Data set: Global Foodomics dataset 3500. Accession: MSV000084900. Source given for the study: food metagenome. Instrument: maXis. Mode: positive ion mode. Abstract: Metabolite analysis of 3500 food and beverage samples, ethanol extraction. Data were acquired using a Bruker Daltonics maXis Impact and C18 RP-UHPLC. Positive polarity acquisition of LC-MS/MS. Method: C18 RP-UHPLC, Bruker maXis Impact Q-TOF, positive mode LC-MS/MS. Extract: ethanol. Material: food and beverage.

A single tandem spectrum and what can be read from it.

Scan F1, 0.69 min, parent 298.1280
strong (>30%): 236.1282 [C13H18NO3+ loss of CH2O3] 298.1276 [C14H20NO6+ precursor]
medium (5-30%): 154.0495 [C7H8NO3+] 166.0871 194.0785 210.1118 [C11H16NO3+ loss of C3H4O3] 218.1161 [C13H16NO2+ loss of CH4O4] 228.0867 [C10H14NO5+ loss of C4H6O] 237.1318 270.1336 [C13H20NO5+ loss of CO] 280.1167 [C14H18NO5+ loss of H2O] 281.1225
weak (<5%): 122.0951 178.0860 210.0826 252.1266

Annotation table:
F1 (298.1280): The ion is C14H20NO6+.
